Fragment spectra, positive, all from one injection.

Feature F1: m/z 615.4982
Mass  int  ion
67.0551  0.403  C5H7+
69.0707  0.208  C5H9+
79.0549  0.216  C6H7+
81.0706  0.388  C6H9+
91.0548  0.168  C7H7+
93.0705  0.278  C7H9+
95.0861  0.350  C7H11+
105.0703  0.218  C8H9+
119.0858  0.218  C9H11+
615.4979  1.000  C39H67O5+ precursor
Annotation: C39H67O5+; most likely C39H66O5 as [M+H]+. No structure assigned. (p = 0.95). Energy setting: 27.5.

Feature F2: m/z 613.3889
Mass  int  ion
83.0499  0.464  C5H7O+
93.0704  0.658  C7H9+
95.0861  0.609  C7H11+
105.0703  0.503  C8H9+
119.0859  0.658  C9H11+
133.1013  0.475  C10H13+
191.1067  0.503  C12H15O2+
525.3734  0.500  C37H49O2+ loss of C3H4O3
595.3776  1.000  C40H51O4+ loss of H2O
613.3880  0.941  C40H53O5+ precursor
Annotation: Best ion formula, uncertain: C40H53O5+. (p = 0.77). Energy setting: 27.5.

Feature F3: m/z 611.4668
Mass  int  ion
67.0551  0.461  C5H7+
79.0549  0.318  C6H7+
81.0706  0.475  C6H9+
91.0548  0.333  C7H7+
93.0705  0.373  C7H9+
95.0861  0.388  C7H11+
105.0704  0.330  C8H9+
119.0859  0.271  C9H11+
145.1013  0.226  C11H13+
611.4670  1.000  C39H63O5+ precursor
Annotation: The ion is C39H63O5+. (p = 0.99). Energy setting: 27.5.

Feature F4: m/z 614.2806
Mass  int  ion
189.0910  0.051  C12H13O2+
202.0988  0.152  C13H14O2+•
204.1145  0.047
218.0938  0.073
263.1278  1.000  C15H19O4+
264.1310  0.058
515.2272  0.054  C28H35O9+ loss of CH9NO4
533.2374  0.049  C28H37O10+ loss of CH7NO3
551.2491  0.098  C28H39O11+ loss of CH5NO2
561.2318  0.042
Annotation: C29H44NO13+; most likely C29H40O13 as [M+NH4]+. No structure assigned. Likely class: Lignan glycosides. (p = 1.00). Energy setting: 27.5.

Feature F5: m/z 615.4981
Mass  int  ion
67.0551  0.678  C5H7+
69.0707  0.292  C5H9+
79.0549  0.382  C6H7+
81.0706  0.658  C6H9+
91.0549  0.275  C7H7+
93.0704  0.436  C7H9+
95.0861  0.553  C7H11+
105.0703  0.293  C8H9+
107.0860  0.276  C8H11+
615.4979  1.000  C39H67O5+ precursor
Annotation: C39H67O5+; most likely C39H66O5 as [M+H]+. No structure assigned. (p = 0.96). Energy setting: 27.5.

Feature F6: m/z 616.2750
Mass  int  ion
265.0861  0.181  C17H13O3+
267.1017  0.126  C17H15O3+
293.0809  0.306  C18H13O4+
295.0960  0.249  C18H15O4+
325.1067  0.299  C19H17O5+
342.1096  0.210  C19H18O6+•
355.1175  1.000  C20H19O6+
356.1227  0.110
357.1331  0.518  C20H21O6+
399.1439  0.133  C22H23O7+
Annotation: C32H42NO11+; most likely C32H38O11 as [M+NH4]+. No structure assigned. (p = 0.98). Energy setting: 27.5.

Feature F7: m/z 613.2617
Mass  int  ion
453.2243  0.017  C25H34NaO6+ loss of C6H8O5
491.2401  0.033  C28H36NaO6+ loss of C3H6O5
507.2724  0.014  C29H40NaO6+ loss of C2H2O5
511.2301  0.009  C27H36NaO8+ loss of C4H6O3
515.2260  0.016  C26H36NaO9+ loss of C5H6O2
551.2615  0.093  C30H40NaO8+ loss of CH2O3
552.2653  0.013
553.2389  0.012
595.2491  0.015
613.2614  1.000  C31H42NaO11+ precursor
Annotation: C31H42NaO11+; most likely C31H42O11 as [M+Na]+. No structure assigned. (p = 0.98). Energy setting: 27.5.
Chance of each structure for C31H42O11 [M+Na]+: 31% CC(=O)OC(C1CC(C)C(=O)O1)C(C)C1C2C3(O)OC4(CCC12C)C(CCC1C(C)(C)OC2CC(=O)OC21C4O)C3=O; 69% other

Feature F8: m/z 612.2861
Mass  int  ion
57.0344  0.261  C3H5O+
69.0343  0.777  C4H5O+
69.0707  0.161  C5H9+
85.0291  0.513  C4H5O2+
87.0447  0.417  C4H7O2+
97.0290  0.803  C5H5O2+
115.0393  0.724  C5H7O3+
133.0497  1.000  C5H9O4+
151.1119  0.152  C10H15O+
229.0706  0.167  C10H13O6+
Annotation: C26H46NO15+; most likely C26H42O15 as [M+NH4]+. No structure assigned. (p = 0.99). Energy setting: 27.5.

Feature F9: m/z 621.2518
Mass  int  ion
249.1099  0.018  C12H18NaO4+
501.2498  0.015  C28H37O8+ loss of CH5NaO5
529.2401  0.056  C27H38NaO9+ loss of C2H4O4
541.2415  0.016  C28H38NaO9+ loss of CH4O4
557.2324  0.022
559.2508  0.045  C28H40NaO10+ loss of CH2O3
575.2480  0.025  C28H40NaO11+ loss of CH2O2
603.2412  0.123  C29H40NaO12+ loss of H2O
604.2425  0.017
621.2513  1.000  C29H42NaO13+ precursor
Annotation: C29H42NaO13+; most likely C29H42O13 as [M+Na]+. No structure assigned. (p = 0.95). Energy setting: 27.5.

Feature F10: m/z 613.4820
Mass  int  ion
67.0551  0.931  C5H7+
79.0549  0.540  C6H7+
81.0706  0.906  C6H9+
91.0548  0.466  C7H7+
93.0704  0.668  C7H9+
95.0861  0.736  C7H11+
105.0703  0.487  C8H9+
107.0859  0.383  C8H11+
119.0858  0.446  C9H11+
613.4823  1.000  C39H65O5+ precursor
Annotation: C39H65O5+; most likely C39H64O5 as [M+H]+. No structure assigned. (p = 0.98). Energy setting: 27.5.

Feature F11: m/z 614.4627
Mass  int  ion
67.0550  0.790  C5H7+
69.0656  0.493
69.0706  0.396  C5H9+
81.0342  1.000  C5H5O+
81.0706  0.919  C6H9+
91.0548  0.392  C7H7+
95.0860  0.566  C7H11+
267.1591  0.997  C15H23O4+
337.2740  0.795  C21H37O3+
529.3889  0.701  C33H53O5+ loss of CH11NO3
Annotation: C34H64NO8+; most likely C34H60O8 as [M+NH4]+. No structure assigned. (p = 0.98). Energy setting: 27.5.

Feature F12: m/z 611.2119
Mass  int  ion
55.0551  0.947  C4H7+
67.0549  0.081  C5H7+
81.0705  0.097  C6H9+
83.0498  1.000  C5H7O+
93.0705  0.079  C7H9+
279.0641  0.087
309.0754  0.097  C18H13O5+
313.0705  0.117  C17H13O6+
323.0882  0.118
351.0866  0.090  C20H15O6+
Annotation: The ion is C32H35O12+. (p = 0.94). Energy setting: 27.5.

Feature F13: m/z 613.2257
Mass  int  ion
479.2053  0.016  C26H32NaO7+ loss of C4H6O5
491.2036  0.021  C27H32NaO7+ loss of C3H6O5
493.2193  0.025  C27H34NaO7+ loss of C3H4O5
507.1982  0.019
523.1945  0.039  C27H32NaO9+ loss of C3H6O3
539.2250  0.084  C28H36NaO9+ loss of C2H2O3
553.2036  0.021  C28H34NaO10+ loss of C2H4O2
567.2210  0.019  C29H36NaO10+ loss of CH2O2
569.2365  0.043  C29H38NaO10+ loss of CO2
613.2249  1.000  C30H38NaO12+ precursor
Annotation: C30H38NaO12+; most likely C30H38O12 as [M+Na]+. No structure assigned. (p = 0.98). Energy setting: 27.5.
Chance of each structure for C30H38O12 [M+Na]+: 12% Arisanlactone b, CC1C(=O)C2(C)CCC34CC56OC(=O)CC5(O)OC(C)(C)C6CC(O)C3C(=O)C3(OC5C(OC(=O)C5(C)O)C1C23C)O4; 88% other

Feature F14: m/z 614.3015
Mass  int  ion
57.0344  0.227  C3H5O+
69.0343  0.652  C4H5O+
71.0499  0.210  C4H7O+
85.0290  0.595  C4H5O2+
87.0447  0.392  C4H7O2+
97.0289  0.614  C5H5O2+
115.0393  0.675  C5H7O3+
133.0496  0.825  C5H9O4+
153.1274  1.000  C10H17O+
304.0532  0.228
Annotation: C26H48NO15+; most likely C26H44O15 as [M+NH4]+. No structure assigned. (p = 0.91). Energy setting: 27.5.

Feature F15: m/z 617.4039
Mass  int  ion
81.0706  0.526  C6H9+
93.0704  0.483  C7H9+
95.0860  1.000  C7H11+
105.0704  0.498  C8H9+
109.1015  0.612  C8H13+
119.0858  0.446  C9H11+
133.1012  0.448  C10H13+
161.1326  0.566  C12H17+
437.3415  0.674  C30H45O2+ loss of C6H12O6
455.3523  0.469  C30H47O3+ loss of C6H10O5
Annotation: The ion is C36H57O8+. (p = 1.00). Energy setting: 27.5.

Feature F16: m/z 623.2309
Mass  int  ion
107.0495  0.033  C7H7O+
167.0708  0.031  C9H11O3+
205.0472  0.094  C9H10NaO4+
219.0628  0.049  C10H12NaO4+
234.0862  0.200  C11H15NaO4+•
249.0740  0.028  C11H14NaO5+
381.1154  0.085  C16H22NaO9+
395.1314  0.089  C17H24NaO9+
461.1840  0.071
623.2306  1.000  C28H40NaO14+ precursor
Annotation: C28H40NaO14+; most likely C28H40O14 as [M+Na]+. No structure assigned. (p = 0.93). Energy setting: 27.5.
Chance of each structure for C28H40O14 [M+Na]+: 16% COc1cc(CCCO)cc(OC)c1OC(CO)C(O)c1cc(OC)c(OC2OC(CO)C(O)C(O)C2O)c(OC)c1 (in silico); 84% other

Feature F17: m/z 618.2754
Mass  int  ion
105.0703  0.216  C8H9+
121.0651  0.095  C8H9O+
133.0648  0.212  C9H9O+
149.0597  0.192  C9H9O2+
150.0676  0.123  C9H10O2+•
165.0910  0.144  C10H13O2+
167.0702  0.192  C9H11O3+
193.0860  0.642  C11H13O3+
209.0808  0.565  C11H13O4+
211.0965  1.000  C11H15O4+
Annotation: C28H44NO14+; most likely C28H40O14 as [M+NH4]+. No structure assigned. (p = 1.00). Energy setting: 27.5.

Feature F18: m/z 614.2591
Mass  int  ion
55.0551  0.771  C4H7+
83.0498  1.000  C5H7O+
281.0811  0.092  C17H13O4+
283.0959  0.099
345.1124  0.101  C22H17O4+
395.1487  0.223  C23H23O6+
397.1281  0.142  C22H21O7+
421.1635  0.098
423.1419  0.089
447.1447  0.109
Annotation: C32H40NO11+; most likely C32H36O11 as [M+NH4]+. No structure assigned. (p = 0.95). Energy setting: 27.5.

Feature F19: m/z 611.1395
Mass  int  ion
119.0494  0.149  C8H7O+
123.0443  1.000  C7H7O2+
127.0391  0.118  C6H7O3+
147.0441  0.424  C9H7O2+
163.0391  0.124  C9H7O3+
165.0548  0.121  C9H9O3+
203.0339  0.120  C11H7O4+
223.0237  0.217  C10H7O6+
231.0291  0.151  C12H7O5+
247.0602  0.121  C13H11O5+
Annotation: The ion is C30H27O14+. (p = 0.98). Energy setting: 27.5.

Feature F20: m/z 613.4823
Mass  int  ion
67.0550  0.944  C5H7+
79.0549  0.553  C6H7+
81.0706  0.992  C6H9+
91.0548  0.418  C7H7+
93.0704  0.636  C7H9+
95.0861  0.719  C7H11+
105.0703  0.405  C8H9+
107.0860  0.367  C8H11+
119.0858  0.370  C9H11+
613.4825  1.000  C39H65O5+ precursor
Annotation: C39H65O5+; most likely C39H64O5 as [M+H]+. No structure assigned. (p = 0.98). Energy setting: 27.5.

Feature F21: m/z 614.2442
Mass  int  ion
55.0188  0.067  C3H3O+
79.0549  0.059  C6H7+
103.0547  0.059  C8H7+
105.0703  0.560  C8H9+
115.0545  0.125  C9H7+
133.0649  0.522  C9H9O+
161.0598  1.000  C10H9O2+
167.0705  0.097  C9H11O3+
193.0860  0.954  C11H13O3+
233.0808  0.187  C13H13O4+
Annotation: C28H40NO14+; most likely C28H36O14 as [M+NH4]+. No structure assigned. (p = 0.95). Energy setting: 27.5.
Chance of each structure for C28H36O14 [M+NH4]+: 9% COc1cc(C2OCC3C(c4cc(OC)c(OC5OC(CO)C(O)C(O)C5O)c(OC)c4)OCC23O)cc(OC)c1O (in silico); 7% COc1cc(C2OCC3(O)C(c4cc(OC)c(OC5OC(CO)C(O)C(O)C5O)c(OC)c4)OCC23)cc(OC)c1O (in silico); 84% other

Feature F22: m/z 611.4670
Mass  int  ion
67.0551  0.499  C5H7+
79.0549  0.401  C6H7+
81.0706  0.493  C6H9+
91.0548  0.360  C7H7+
93.0704  0.400  C7H9+
95.0860  0.388  C7H11+
105.0703  0.348  C8H9+
119.0858  0.304  C9H11+
131.0857  0.249  C10H11+
611.4667  1.000  C39H63O5+ precursor
Annotation: The ion is C39H63O5+. (p = 0.99). Energy setting: 27.5.

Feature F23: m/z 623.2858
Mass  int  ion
429.2100  0.083  C31H27NO+•
443.2265  0.060  C32H29NO+•
477.2280  0.064
487.2515  0.065
531.2397  0.072  C33H31N4O3+ loss of C3H8O3
545.2548  0.540  C34H33N4O3+ loss of C2H6O3
546.2584  0.074
563.2640  0.296
605.2750  0.197  C36H37N4O5+ loss of H2O
623.2862  1.000  C36H39N4O6+ precursor
Annotation: C36H39N4O6+; most likely C36H38N4O6 as [M+H]+. No structure assigned. (p = 0.93). Energy setting: 27.5.
Chance of each structure for C36H38N4O6 [M+H]+: 10% C=Cc1c(C)c2cc3nc(cc4nc(cc5[nH]c(cc1[nH]2)c(C)c5CCC(=O)O)C(CCC(=O)O)=C4C)C(C)=C3C(C)OC(C)=O; 5% C=Cc1c(C)c2cc3nc(cc4nc(cc5[nH]c(cc1[nH]2)c(C)c5C(C)OC(C)=O)C(C)=C4CCC(=O)O)C(CCC(=O)O)=C3C; 85% other

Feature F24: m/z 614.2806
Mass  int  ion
189.0910  0.051  C12H13O2+
202.0988  0.152  C13H14O2+•
204.1145  0.047
218.0938  0.073
263.1278  1.000  C15H19O4+
264.1310  0.058
515.2272  0.054  C28H35O9+ loss of CH9NO4
533.2374  0.049  C28H37O10+ loss of CH7NO3
551.2491  0.098  C28H39O11+ loss of CH5NO2
561.2318  0.042
Annotation: C29H44NO13+; most likely C29H40O13 as [M+NH4]+. No structure assigned. (p = 1.00). Energy setting: 27.5.

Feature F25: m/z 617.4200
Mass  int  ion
67.0550  0.621  C5H7+
81.0706  0.675  C6H9+
91.0548  0.631  C7H7+
93.0704  0.980  C7H9+
95.0860  0.855  C7H11+
105.0702  0.805  C8H9+
107.0860  0.724  C8H11+
121.1013  0.525  C9H13+
133.1013  0.584  C10H13+
581.3986  1.000  C40H53O3+ loss of 2 H2O
Annotation: C40H57O5+; most likely C40H56O5 as [M+H]+. No structure assigned. (p = 0.81). Energy setting: 27.5.

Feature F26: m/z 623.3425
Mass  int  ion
67.0551  0.521  C5H7+
79.0549  0.396  C6H7+
81.0705  0.454  C6H9+
91.0548  0.573  C7H7+
105.0702  0.378  C8H9+
129.0700  0.379  C10H9+
131.0858  0.485  C10H11+
351.2314  0.439  C24H31O2+
443.2790  1.000  C27H39O5+ loss of C6H12O6
461.2896  0.698  C27H41O6+ loss of C6H10O5
Annotation: The ion is C33H51O11+. (p = 0.97). Energy setting: 27.5.

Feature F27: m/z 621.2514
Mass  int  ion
249.1098  0.023  C12H18NaO4+
483.2368  0.014  C26H36NaO7+ loss of C3H6O6
501.2495  0.015  C28H37O8+ loss of CH5NaO5
511.2343  0.017
529.2401  0.055  C27H38NaO9+ loss of C2H4O4
557.2354  0.017  C28H38NaO10+ loss of CH2O2 + H2O
559.2505  0.027  C28H40NaO10+ loss of CH2O3
575.2458  0.021  C28H40NaO11+ loss of CH2O2
603.2411  0.093  C29H40NaO12+ loss of H2O
621.2514  1.000  C29H42NaO13+ precursor
Annotation: C29H42NaO13+; most likely C29H42O13 as [M+Na]+. No structure assigned. (p = 0.96). Energy setting: 27.5.

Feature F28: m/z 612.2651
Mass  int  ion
97.0654  0.253  C6H9O+
157.1013  0.141  C12H13+
469.2246  0.169
495.2012  0.307  C28H31O8+ loss of CH11NO5
513.2121  1.000  C28H33O9+ loss of CH9NO4
514.2150  0.133
523.1962  0.241  C29H31O9+ loss of H11NO4
531.2237  0.149  C28H35O10+ loss of CH7NO3
541.2067  0.406  C29H33O10+ loss of H9NO3
559.2176  0.219  C29H35O11+ loss of 2 H2O + NH3
Annotation: C29H42NO13+; most likely C29H38O13 as [M+NH4]+. No structure assigned. (p = 0.97). Energy setting: 27.5.

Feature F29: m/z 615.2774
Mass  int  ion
537.2464  0.047  C29H38NaO8+ loss of C2H6O3
555.2564  1.000  C29H40NaO9+ loss of C2H4O2
556.2598  0.118
615.2795  0.248  C31H44NaO11+ precursor
Annotation: C31H44NaO11+; most likely C31H44O11 as [M+Na]+. No structure assigned. (p = 0.97). Energy setting: 27.5.

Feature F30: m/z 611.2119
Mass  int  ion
55.0551  0.947  C4H7+
67.0549  0.081  C5H7+
81.0705  0.097  C6H9+
83.0498  1.000  C5H7O+
93.0705  0.079  C7H9+
279.0641  0.087
309.0754  0.097  C18H13O5+
313.0705  0.117  C17H13O6+
323.0882  0.118
351.0866  0.090  C20H15O6+
Annotation: The ion is C32H35O12+. (p = 0.94). Energy setting: 27.5.

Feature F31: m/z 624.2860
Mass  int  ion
85.0290  0.147  C4H5O2+
119.0859  0.187  C9H11+
131.0856  0.111  C10H11+
135.0803  0.106  C9H11O+
149.0961  0.133  C10H13O+
175.0754  0.115  C11H11O2+
199.1120  0.168  C14H15O+
217.1225  0.161  C14H17O2+
247.1329  0.533  C15H19O3+
265.1434  1.000  C15H21O4+
Annotation: C27H46NO15+; most likely C27H42O15 as [M+NH4]+. No structure assigned. (p = 0.98). Energy setting: 27.5.

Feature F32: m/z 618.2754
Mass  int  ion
105.0703  0.216  C8H9+
121.0651  0.095  C8H9O+
133.0648  0.212  C9H9O+
149.0597  0.192  C9H9O2+
150.0676  0.123  C9H10O2+•
165.0910  0.144  C10H13O2+
167.0702  0.192  C9H11O3+
193.0860  0.642  C11H13O3+
209.0808  0.565  C11H13O4+
211.0965  1.000  C11H15O4+
Annotation: C28H44NO14+; most likely C28H40O14 as [M+NH4]+. No structure assigned. (p = 1.00). Energy setting: 27.5.

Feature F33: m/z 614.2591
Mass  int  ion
55.0551  0.635  C4H7+
83.0498  1.000  C5H7O+
291.1009  0.233
345.1129  0.113  C22H17O4+
363.1224  0.114  C22H19O5+
365.1403  0.112
395.1483  0.196
403.1543  0.111  C25H23O5+
421.1641  0.187  C25H25O6+ loss of C7H15NO5
423.1424  0.217
Annotation: C32H40NO11+; most likely C32H36O11 as [M+NH4]+. No structure assigned. (p = 0.96). Energy setting: 27.5.

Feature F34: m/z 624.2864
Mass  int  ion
85.0291  0.066  C4H5O2+
95.0497  0.061  C6H7O+
105.0703  0.078  C8H9+
119.0858  0.087  C9H11+
135.0806  0.091  C9H11O+
147.0806  0.058  C10H11O+
175.0756  0.100  C11H11O2+
187.1118  0.062  C13H15O+
247.1332  0.226  C15H19O3+
265.1436  1.000  C15H21O4+
Annotation: C27H46NO15+; most likely C27H42O15 as [M+NH4]+. No structure assigned. (p = 0.99). Energy setting: 27.5.

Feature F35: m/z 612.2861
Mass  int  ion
57.0344  0.261  C3H5O+
69.0343  0.777  C4H5O+
69.0707  0.161  C5H9+
85.0291  0.513  C4H5O2+
87.0447  0.417  C4H7O2+
97.0290  0.803  C5H5O2+
115.0393  0.724  C5H7O3+
133.0497  1.000  C5H9O4+
151.1119  0.152  C10H15O+
229.0706  0.167  C10H13O6+
Annotation: C26H46NO15+; most likely C26H42O15 as [M+NH4]+. No structure assigned. Likely class: Prenol lipids. (p = 0.99). Energy setting: 27.5.

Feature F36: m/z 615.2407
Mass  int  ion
111.0056  0.043  C3H4NaO3+
141.0157  0.034  C4H6NaO4+
283.1671  0.020  C17H24NaO2+
305.1359  0.178  C15H22NaO5+
333.1291  0.018
377.1210  0.023  C17H22NaO8+
449.1782  0.027  C21H30NaO9+ loss of C9H10O3
555.2566  0.325
556.2606  0.033
615.2397  1.000  C30H40NaO12+ precursor
Annotation: The ion is C30H40NaO12+. (p = 0.91). Energy setting: 27.5.

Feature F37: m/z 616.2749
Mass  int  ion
265.0859  0.210  C17H13O3+
293.0807  0.300  C18H13O4+
295.0958  0.163
315.0866  0.100  C17H15O6+
325.1070  0.180  C19H17O5+
342.1097  0.151  C19H18O6+•
355.1174  1.000  C20H19O6+
356.1219  0.084
357.1327  0.237
399.1432  0.158
Annotation: C32H42NO11+; most likely C32H38O11 as [M+NH4]+. No structure assigned. (p = 0.98). Energy setting: 27.5.

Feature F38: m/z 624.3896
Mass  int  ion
81.0705  0.173  C6H9+
95.0861  0.504  C7H11+
105.0703  0.480  C8H9+
109.1016  0.151  C8H13+
119.0859  0.229  C9H11+
133.1013  0.187  C10H13+
147.1168  0.357  C11H15+
161.1327  0.128  C12H17+
203.1795  1.000  C15H23+
387.1803  0.492  C22H27O6+
Annotation: C37H54NO7+; most likely C37H50O7 as [M+NH4]+. No structure assigned. (p = 0.90). Energy setting: 27.5.

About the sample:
Organism listed for the study: Schisandra chinensis
MS platform: Q Exactive
Title: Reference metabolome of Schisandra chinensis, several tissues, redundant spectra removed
